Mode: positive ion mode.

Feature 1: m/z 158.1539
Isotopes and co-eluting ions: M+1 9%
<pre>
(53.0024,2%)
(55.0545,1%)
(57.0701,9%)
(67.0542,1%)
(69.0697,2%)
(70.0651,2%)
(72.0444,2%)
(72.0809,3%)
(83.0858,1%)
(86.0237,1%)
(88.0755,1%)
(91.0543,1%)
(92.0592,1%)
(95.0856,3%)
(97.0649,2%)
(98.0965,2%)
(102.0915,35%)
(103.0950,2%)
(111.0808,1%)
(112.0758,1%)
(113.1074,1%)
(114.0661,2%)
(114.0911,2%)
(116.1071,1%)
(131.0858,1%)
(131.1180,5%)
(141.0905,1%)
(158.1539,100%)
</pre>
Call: Likely formula C9H19NO ([M+H]+, ion C9H20NO+). tR 27.1 min. CE 53.
Peak formulas, by exact mass: 57.0701 C4H9+; 69.0697 C5H9+ (C4H11NO lost); 70.0651 C4H8N+ (C5H12O lost); 72.0444 C3H6NO+ (C6H14 lost); 72.0809 C4H10N+ (C5H10O lost); 95.0856 C7H11+ (C2H9NO lost); 98.0965 C6H12N+ (C3H8O lost); 102.0915 C5H12NO+ (C4H8 lost); 114.0911 C6H12NO+ (C3H8 lost); 158.1539 C9H20NO+ (precursor)

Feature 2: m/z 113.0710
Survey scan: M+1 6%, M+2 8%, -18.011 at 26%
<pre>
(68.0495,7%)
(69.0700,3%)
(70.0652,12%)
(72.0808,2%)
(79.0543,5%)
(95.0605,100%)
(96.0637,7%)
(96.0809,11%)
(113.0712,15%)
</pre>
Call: Likely formula C5H8N2O ([M+H]+, ion C5H9N2O+). Class: Azoles. tR 27.3 min. CE 53.
Chance of each structure for C5H8N2O [M+H]+: OCCc1c[nH]cn1, p=0.25; other, p=0.75
Peak formulas, by exact mass: 68.0495 C4H6N+ (CH3NO lost); 70.0652 C4H8N+ (HNCO lost); 95.0605 C5H7N2+ (H2O lost); 113.0712 C5H9N2O+ (precursor)

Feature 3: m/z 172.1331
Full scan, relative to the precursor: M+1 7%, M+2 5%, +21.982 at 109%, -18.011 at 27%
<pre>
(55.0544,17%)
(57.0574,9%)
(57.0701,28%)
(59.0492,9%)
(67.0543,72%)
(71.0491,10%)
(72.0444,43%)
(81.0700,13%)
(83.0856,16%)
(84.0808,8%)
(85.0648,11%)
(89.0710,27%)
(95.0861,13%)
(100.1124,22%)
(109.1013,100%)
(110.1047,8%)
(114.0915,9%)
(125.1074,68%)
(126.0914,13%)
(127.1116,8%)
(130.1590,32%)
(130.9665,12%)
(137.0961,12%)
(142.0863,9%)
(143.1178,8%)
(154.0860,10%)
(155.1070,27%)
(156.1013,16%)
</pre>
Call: The ion is C9H18NO2+. tR 27.4 min. CE 53.
Peak formulas, by exact mass: 55.0544 C4H7+; 57.0701 C4H9+; 59.0492 C3H7O+; 67.0543 C5H7+; 71.0491 C4H7O+; 72.0444 C3H6NO+; 81.0700 C6H9+ (C3H9NO2 lost); 83.0856 C6H11+ (C3H7NO2 lost); 84.0808 C5H10N+ (C4H8O2 lost); 85.0648 C5H9O+ (C4H9NO lost); 95.0861 C7H11+ (C2H7NO2 lost); 100.1124 C6H14N+ (C3H4O2 lost); 109.1013 C8H13+ (CH5NO2 lost); 114.0915 C6H12NO+ (C3H6O lost); 126.0914 C7H12NO+ (C2H6O lost); 137.0961 C9H13O+ (H2O + NH3 lost); 142.0863 C7H12NO2+ (C2H6 lost); 155.1070 C9H15O2+ (NH3 lost); 156.1013 C8H14NO2+ (CH4 lost)

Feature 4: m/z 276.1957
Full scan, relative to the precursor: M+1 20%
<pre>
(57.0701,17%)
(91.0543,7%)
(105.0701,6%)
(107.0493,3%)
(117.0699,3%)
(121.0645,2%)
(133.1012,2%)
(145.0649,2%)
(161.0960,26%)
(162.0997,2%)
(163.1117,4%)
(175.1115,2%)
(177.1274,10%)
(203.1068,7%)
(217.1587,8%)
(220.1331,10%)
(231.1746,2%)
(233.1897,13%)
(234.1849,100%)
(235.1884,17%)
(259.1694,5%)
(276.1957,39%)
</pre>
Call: Ion formula probably C17H26NO2+. tR 27.4 min. CE 53.
Peak formulas, by exact mass: 57.0701 C4H9+; 91.0543 C7H7+; 105.0701 C8H9+; 161.0960 C11H13O+; 163.1117 C11H15O+; 177.1274 C12H17O+ (C5H9NO lost); 203.1068 C13H15O2+ (C4H11N lost); 217.1587 C15H21O+ (C2H5NO lost); 220.1331 C13H18NO2+ (C4H8 lost); 233.1897 C16H25O+ (HNCO lost); 234.1849 C15H24NO+ (C2H2O lost); 259.1694 C17H23O2+ (NH3 lost); 276.1957 C17H26NO2+ (precursor)

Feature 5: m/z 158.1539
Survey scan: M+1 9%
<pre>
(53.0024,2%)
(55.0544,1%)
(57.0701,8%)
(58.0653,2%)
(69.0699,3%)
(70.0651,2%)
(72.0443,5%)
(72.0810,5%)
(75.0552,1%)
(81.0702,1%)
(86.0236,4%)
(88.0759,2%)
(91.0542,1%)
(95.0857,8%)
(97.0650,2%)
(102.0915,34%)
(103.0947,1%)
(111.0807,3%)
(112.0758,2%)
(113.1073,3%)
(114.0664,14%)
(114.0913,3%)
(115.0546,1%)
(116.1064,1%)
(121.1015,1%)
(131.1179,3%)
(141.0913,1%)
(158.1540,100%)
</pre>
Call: The ion is C9H20NO+. tR 27.5 min. CE 53.
Peak formulas, by exact mass: 55.0544 C4H7+; 57.0701 C4H9+; 58.0653 C3H8N+; 69.0699 C5H9+ (C4H11NO lost); 70.0651 C4H8N+ (C5H12O lost); 72.0443 C3H6NO+ (C6H14 lost); 72.0810 C4H10N+ (C5H10O lost); 81.0702 C6H9+ (C3H11NO lost); 88.0759 C4H10NO+ (C5H10 lost); 95.0857 C7H11+ (C2H9NO lost); 102.0915 C5H12NO+ (C4H8 lost); 114.0913 C6H12NO+ (C3H8 lost); 158.1540 C9H20NO+ (precursor)

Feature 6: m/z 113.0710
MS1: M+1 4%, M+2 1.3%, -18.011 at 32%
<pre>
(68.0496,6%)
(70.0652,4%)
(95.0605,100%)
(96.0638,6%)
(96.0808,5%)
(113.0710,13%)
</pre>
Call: Likely formula C5H8N2O ([M+H]+, ion C5H9N2O+). tR 27.6 min. CE 53.
Chance of each structure for C5H8N2O [M+H]+: OCCc1c[nH]cn1, p=0.25; other, p=0.75
Peak formulas, by exact mass: 68.0496 C4H6N+ (CH3NO lost); 70.0652 C4H8N+ (HNCO lost); 95.0605 C5H7N2+ (H2O lost); 113.0710 C5H9N2O+ (precursor)

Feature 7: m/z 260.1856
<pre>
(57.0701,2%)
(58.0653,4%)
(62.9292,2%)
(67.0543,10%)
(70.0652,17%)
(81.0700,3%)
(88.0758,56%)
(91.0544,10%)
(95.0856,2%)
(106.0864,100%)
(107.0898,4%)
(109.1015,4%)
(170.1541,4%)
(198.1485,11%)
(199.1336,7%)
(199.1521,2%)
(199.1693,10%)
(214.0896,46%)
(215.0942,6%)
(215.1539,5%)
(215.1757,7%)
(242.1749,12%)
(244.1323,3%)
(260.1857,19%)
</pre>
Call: The ion is C13H26NO4+. tR 27.8 min. CE 53.
Peak formulas, by exact mass: 58.0653 C3H8N+; 67.0543 C5H7+; 70.0652 C4H8N+; 88.0758 C4H10NO+; 91.0544 C7H7+; 106.0864 C4H12NO2+; 109.1015 C8H13+; 170.1541 C10H20NO+ (C3H6O3 lost); 198.1485 C11H20NO2+ (C2H6O2 lost); 199.1336 C11H19O3+ (C2H7NO lost); 199.1693 C12H23O2+ (CH3NO2 lost); 242.1749 C13H24NO3+ (H2O lost); 260.1857 C13H26NO4+ (precursor)

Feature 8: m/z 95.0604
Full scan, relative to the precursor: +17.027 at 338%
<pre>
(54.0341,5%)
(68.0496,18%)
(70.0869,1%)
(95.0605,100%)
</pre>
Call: Likely formula C5H6N2 ([M+H]+, ion C5H7N2+). tR 28.4 min. CE 53.
Chance of each structure for C5H6N2 [M+H]+: 2-methylpyrazine, Cc1cnccn1, p=0.39; 1-Vinylimidazole, C=Cn1ccnc1, p=0.10; 1-methyl-2H-azete-3-carbonitrile, CN1C=C(C#N)C1, p=0.06; other, p=0.45
Peak formulas, by exact mass: 54.0341 C3H4N+ (C2H3N lost); 68.0496 C4H6N+ (HCN lost); 95.0605 C5H7N2+ (precursor)

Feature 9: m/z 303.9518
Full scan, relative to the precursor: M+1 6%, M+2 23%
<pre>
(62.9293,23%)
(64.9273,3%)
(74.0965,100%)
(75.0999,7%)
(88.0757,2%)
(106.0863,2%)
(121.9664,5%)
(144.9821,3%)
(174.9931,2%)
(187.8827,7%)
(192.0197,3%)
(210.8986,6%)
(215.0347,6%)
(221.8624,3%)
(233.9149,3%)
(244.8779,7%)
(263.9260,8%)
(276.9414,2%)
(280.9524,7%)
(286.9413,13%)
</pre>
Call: Unassigned. tR 28.5 min. CE 53.

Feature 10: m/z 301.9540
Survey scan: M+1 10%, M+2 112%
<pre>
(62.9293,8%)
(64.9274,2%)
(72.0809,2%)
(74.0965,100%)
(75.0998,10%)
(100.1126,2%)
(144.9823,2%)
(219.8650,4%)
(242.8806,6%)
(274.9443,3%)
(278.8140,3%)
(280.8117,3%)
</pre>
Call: Not annotated. tR 29.7 min. CE 53.

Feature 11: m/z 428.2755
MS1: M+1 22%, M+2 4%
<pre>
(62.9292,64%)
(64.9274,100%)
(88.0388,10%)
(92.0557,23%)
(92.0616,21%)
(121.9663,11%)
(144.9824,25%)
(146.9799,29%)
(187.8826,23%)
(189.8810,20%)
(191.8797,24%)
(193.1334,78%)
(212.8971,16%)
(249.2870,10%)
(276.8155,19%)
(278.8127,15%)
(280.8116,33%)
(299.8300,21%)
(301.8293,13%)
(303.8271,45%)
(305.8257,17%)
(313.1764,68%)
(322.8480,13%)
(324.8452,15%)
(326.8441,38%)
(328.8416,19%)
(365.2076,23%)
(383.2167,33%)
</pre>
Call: Unknown. tR 30.0 min. CE 53.

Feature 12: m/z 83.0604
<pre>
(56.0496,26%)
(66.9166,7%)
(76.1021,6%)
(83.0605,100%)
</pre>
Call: Likely formula C4H6N2 ([M+H]+, ion C4H7N2+). tR 30.3 min. CE 53.
Chance of each structure for C4H6N2 [M+H]+: Fomepizole, Cc1cn[nH]c1, p=0.39; 1-Methylimidazole, Cn1ccnc1, p=0.14; 4-methylimidazole, Cc1cnc[nH]1, p=0.05; other, p=0.42
Peak formulas, by exact mass: 56.0496 C3H6N+ (HCN lost); 83.0605 C4H7N2+ (precursor)

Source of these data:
Mass spectrometer: Thermo Q Exactive Orbitrap
Study design: Ovarian cancer cell lines OVCAR-5 and CaOV3 and their carboplatin-resistant derivatives were compared by untargeted metabolomics to find features of chemoresistance. Media-only controls, extraction blanks and pooled QCs were also run.
Run type: pooled QC
Method: MS/MS positive mode
This injection: chromatography: HILIC; SeQuant ZIC-pHILIC (150 x 4.2 mm, 5 um); material: Cultured cells
Title: Chemoresistant Cancer Cell Lines are Characterized by Migratory, Amino Acid Metabolism, Protein Catabolism and IFN1 Signalling Perturbations
